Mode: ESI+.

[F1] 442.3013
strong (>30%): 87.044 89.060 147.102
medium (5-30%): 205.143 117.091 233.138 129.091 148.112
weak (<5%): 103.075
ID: C20H44NO9+; most likely C20H40O9 as [M+NH4]+. No structure assigned. Observed at 427 s.
Assigned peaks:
87.044 C4H7O2+
89.060 C4H9O2+
103.075 C5H11O2+
117.091 C6H13O2+
129.091 C7H13O2+
147.102 C7H15O3+
205.143 C10H21O4+
233.138 C11H21O5+

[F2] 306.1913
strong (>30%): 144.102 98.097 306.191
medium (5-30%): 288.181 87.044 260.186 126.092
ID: C14H28NO6+; most likely C14H27NO6 as [M+H]+. No structure assigned. Observed at 241 s.
Assigned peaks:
87.044 C4H7O2+
98.097 C6H12N+
126.092 C7H12NO+
144.102 C7H14NO2+
260.186 C13H26NO4+ (CH2O2 lost)
288.181 C14H26NO5+ (H2O lost)
306.191 precursor

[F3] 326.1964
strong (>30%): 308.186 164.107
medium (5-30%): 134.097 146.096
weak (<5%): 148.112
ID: The ion is C17H28NO5+. Observed at 274 s.
Assigned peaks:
134.097 C9H12N+
146.096 C10H12N+
148.112 C10H14N+
164.107 C10H14NO+
308.186 C17H26NO4+ (H2O lost)

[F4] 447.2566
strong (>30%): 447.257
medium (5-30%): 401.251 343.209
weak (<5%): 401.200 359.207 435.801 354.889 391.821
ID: C20H40NaO9+; most likely C20H40O9 as [M+Na]+. No structure assigned. Another ion of the same compound would help confirm this. Observed at 423 s.
Assigned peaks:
343.209 C16H32NaO6+
359.207 C18H31O7+ (C2H9NaO2 lost)
401.251 C19H38NaO7+ (CH2O2 lost)
447.257 precursor

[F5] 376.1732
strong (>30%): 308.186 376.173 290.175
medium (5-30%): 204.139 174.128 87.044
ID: C18H27NNaO6+; most likely C18H27NO6 as [M+Na]+. No structure assigned. Another ion of the same compound would help confirm this. Observed at 465 s.
Assigned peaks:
87.044 C4H7O2+
174.128 C12H16N+
204.139 C13H18NO+
290.175 C17H24NO3+ (CH3NaO3 lost)
308.186 C17H26NO4+ (CHNaO2 lost)
376.173 precursor

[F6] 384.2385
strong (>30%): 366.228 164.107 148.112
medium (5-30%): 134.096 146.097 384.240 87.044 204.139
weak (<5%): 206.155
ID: C20H34NO6+; most likely C20H33NO6 as [M+H]+. No structure assigned. Observed at 330 s.
Assigned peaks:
87.044 C4H7O2+
134.096 C9H12N+
146.097 C10H12N+
148.112 C10H14N+
164.107 C10H14NO+
204.139 C13H18NO+
206.155 C13H20NO+
366.228 C20H32NO5+ (H2O lost)
384.240 precursor

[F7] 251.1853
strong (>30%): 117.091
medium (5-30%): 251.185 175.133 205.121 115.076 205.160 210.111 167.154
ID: C12H27O5+; most likely C12H26O5 as [M+H]+. No structure assigned. Observed at 275 s.
Assigned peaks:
115.076 C6H11O2+
117.091 C6H13O2+
175.133 C9H19O3+ (C3H8O2 lost)
251.185 precursor
Candidates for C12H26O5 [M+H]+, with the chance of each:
CC(O)COCC(C)OC(C)COCC(C)O: 0.29
Tetrapropylene glycol, CC(O)COC(C)COC(C)COC(C)CO: 0.18
CC(O)COC(C)COCC(C)OCC(C)O: 0.17
1-[2-[2-(2-hydroxypropoxy)propoxy]propoxy]propan-2-ol, CC(O)COCC(C)OCC(C)OCC(C)O: 0.09
3-[3-[3-(3-hydroxypropoxy)propoxy]propoxy]propan-1-ol, OCCCOCCCOCCCOCCCO: 0.09
other: 0.18

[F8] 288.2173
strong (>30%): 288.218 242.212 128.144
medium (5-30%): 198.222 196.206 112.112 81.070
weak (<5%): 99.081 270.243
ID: Ion formula probably C15H30NO4+. Observed at 360 s.
Assigned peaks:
81.070 C6H9+
99.081 C6H11O+
112.112 C7H14N+
128.144 C8H18N+
196.206 C13H26N+ (C2H4O4 lost)
198.222 C13H28N+ (C2H2O4 lost)
242.212 C14H28NO2+ (CH2O2 lost)
288.218 precursor

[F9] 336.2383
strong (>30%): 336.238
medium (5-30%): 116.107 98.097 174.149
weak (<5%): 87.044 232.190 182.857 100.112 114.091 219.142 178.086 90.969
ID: Ion formula probably C16H34NO6+. Observed at 310 s.
Assigned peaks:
87.044 C4H7O2+
98.097 C6H12N+
100.112 C6H14N+
114.091 C6H12NO+
116.107 C6H14NO+
174.149 C9H20NO2+
178.086 C10H12NO2+
232.190 C12H26NO3+
336.238 precursor

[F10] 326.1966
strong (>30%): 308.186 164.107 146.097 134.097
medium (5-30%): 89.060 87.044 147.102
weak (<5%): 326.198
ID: The ion is C17H28NO5+. Observed at 320 s.
Assigned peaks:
87.044 C4H7O2+
134.097 C9H12N+
146.097 C10H12N+
164.107 C10H14NO+
308.186 C17H26NO4+ (H2O lost)
326.198 precursor

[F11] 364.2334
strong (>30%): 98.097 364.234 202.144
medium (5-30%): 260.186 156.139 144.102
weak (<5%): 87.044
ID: The ion is C17H34NO7+. Observed at 319 s.
Assigned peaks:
87.044 C4H7O2+
98.097 C6H12N+
144.102 C7H14NO2+
156.139 C9H18NO+
202.144 C10H20NO3+
260.186 C13H26NO4+
364.234 precursor

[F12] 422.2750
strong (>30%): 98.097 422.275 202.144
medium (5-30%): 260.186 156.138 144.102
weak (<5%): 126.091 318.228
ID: Level 4: C20H40NO8+. Observed at 372 s.
Assigned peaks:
98.097 C6H12N+
126.091 C7H12NO+
144.102 C7H14NO2+
156.138 C9H18NO+
202.144 C10H20NO3+
260.186 C13H26NO4+
318.228 C16H32NO5+
422.275 precursor

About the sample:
MS platform: Q Exactive
Method: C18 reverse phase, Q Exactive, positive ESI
Run type: blank
Project: Lab ETNP 2017 and 2018
